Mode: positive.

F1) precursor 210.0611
strong (>30%): 157.0133 [C6H5O5+ (loss of 2 H2O + NH3)] 147.0291 [C5H7O5+ (loss of CH5NO2)] 129.0185 [C5H5O4+ (loss of CH7NO3)]
medium (5-30%): 175.0240 [C6H7O6+ (loss of H2O + NH3)] 139.0030 132.1023 111.0079 [C5H3O3+ (loss of CH9NO4)] 86.0965
weak (<5%): 195.0772 158.0166 140.0062 130.0220 85.0285 80.9480
What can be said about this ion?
Best structure, with high confidence: Citric acid, O=C(O)CC(O)(CC(=O)O)C(=O)O (C6H8O7, [M+NH4]+). Class: Carboxylic acids and derivatives. Confidence 0.91. tR 0.3 min.
Structure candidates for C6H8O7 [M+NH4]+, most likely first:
  Citric acid, O=C(O)CC(O)(CC(=O)O)C(=O)O: 91%
  not listed: 9%

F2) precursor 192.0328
strong (>30%): 146.0273 [C5H8NO2S+ (loss of CH2O2)] 129.0185 [C5H5O4+ (loss of CH5NS)]
medium (5-30%): 192.0330 [precursor] 157.0133 147.0306 139.0030 115.0392 [C5H7O3+ (loss of CH3NOS)] 111.0078 [C5H3O3+ (loss of CH7NOS)] 105.0006 [C3H5O2S+ (loss of C3H5NO2)] 100.0216 [C4H6NS+ (loss of C2H4O4)] 88.0394 [C3H6NO2+] 86.9900 [C3H3OS+] 78.0374 [C2H8NS+] 58.9954 [C2H3S+]
What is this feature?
C6H10NO4S+; most likely C6H9NO4S as [M+H]+. No structure assigned. Confidence 0.87. tR 0.4 min.
Structure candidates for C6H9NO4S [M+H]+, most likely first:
  2-methyl-1,3-thiazolidine-2,4-dicarboxylic acid, CC1(C(=O)O)NC(C(=O)O)CS1: 45%
  2-(carboxymethyl)-1,3-thiazolidine-4-carboxylic acid, O=C(O)CC1NC(C(=O)O)CS1: 16%
  thiomorpholine-3,5-dicarboxylic acid, O=C(O)C1CSCC(C(=O)O)N1: 7%
  not listed: 32%

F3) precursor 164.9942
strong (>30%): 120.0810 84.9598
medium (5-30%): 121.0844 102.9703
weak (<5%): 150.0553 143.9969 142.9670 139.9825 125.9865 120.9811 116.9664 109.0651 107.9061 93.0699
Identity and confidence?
Not annotated. tR 0.9 min.

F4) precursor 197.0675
strong (>30%): 197.0675 [precursor] 140.0458 [C5H6N3O2+ (loss of C2H3NO)]
medium (5-30%): 158.0560 [C5H8N3O3+ (loss of C2HN)] 156.9660 133.9503 126.9557 121.0286 85.0284 [C4H5O2+]
weak (<5%): 180.0480 174.9850 145.0499 144.9662 141.0490 106.9919
Identity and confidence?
C7H9N4O3+; most likely C7H8N4O3 as [M+H]+. No structure assigned. Confidence 0.94. tR 0.9 min.
Structure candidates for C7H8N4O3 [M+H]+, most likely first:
  1,7-dimethyluric acid, Cn1c(=O)[nH]c2[nH]c(=O)n(C)c2c1=O: 39%
  1,3-dimethyluric acid, Cn1c(=O)c2[nH]c(=O)[nH]c2n(C)c1=O: 5%
  1,9-dimethyluric acid, Cn1c(=O)[nH]c2c([nH]c(=O)n2C)c1=O: 4%
  not listed: 52%

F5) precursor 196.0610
strong (>30%): 121.0286 [C7H5O2+ (loss of C2H5NO2)]
medium (5-30%): 172.9778 156.9661 149.9617 138.0667 131.9514 126.9723 126.9558 125.9645 122.0320 119.9511 83.9299
weak (<5%): 177.9675 85.9455
Identity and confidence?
The ion is C9H10NO4+. Confidence 0.98. tR 1.1 min.

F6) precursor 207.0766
strong (>30%): 161.0709 [C9H9N2O+ (loss of CH2O2)]
medium (5-30%): 207.0771 [precursor] 203.9391 185.9281 184.9702 173.0811 162.0744 147.0636 147.0442 [C9H7O2+ (loss of CH4N2O)] 115.0393 [C5H7O3+ (loss of C5H4N2)] 91.0543 [C7H7+] 87.0441 [C4H7O2+] 84.9598
weak (<5%): 80.9481
What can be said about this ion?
C10H11N2O3+; most likely C10H10N2O3 as [M+H]+. No structure assigned. Confidence 0.92. tR 1.3 min.

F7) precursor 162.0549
strong (>30%): 139.9825 105.0336 [C7H5O+ (loss of C2H3NO)]
medium (5-30%): 117.9799 117.0548 116.9721 116.9663 114.9565 99.0441 85.0285 [C4H5O2+ (loss of C5H3N)] 83.0493 83.0129 [C4H3O2+ (loss of C5H5N)] 80.9452
weak (<5%): 106.0370 71.0494
What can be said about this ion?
The ion is C9H8NO2+. Confidence 0.93. tR 1.8 min.
Structure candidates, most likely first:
  Hippuric acid, O=C(O)CNC(=O)c1ccccc1 as [M+H-H2O]+: 46%
  2-phenyloxazol-5(4H)-one, O=C1CN=C(c2ccccc2)O1 as [M+H]+: 6%
  not listed: 48%

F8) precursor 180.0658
strong (>30%): 105.0336 [C7H5O+ (loss of C2H5NO2)]
medium (5-30%): 124.0508 123.0265 111.9685 106.0370
weak (<5%): 112.9669 91.0543 85.0285
Identity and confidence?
The ion is C9H10NO3+. Confidence 1.00. tR 1.9 min.

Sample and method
Species: Homo sapiens
MS platform: Q Exactive
Study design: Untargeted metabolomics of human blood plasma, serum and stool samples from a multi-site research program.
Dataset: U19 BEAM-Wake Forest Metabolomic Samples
Keywords: Serum, Plasma, Fecal
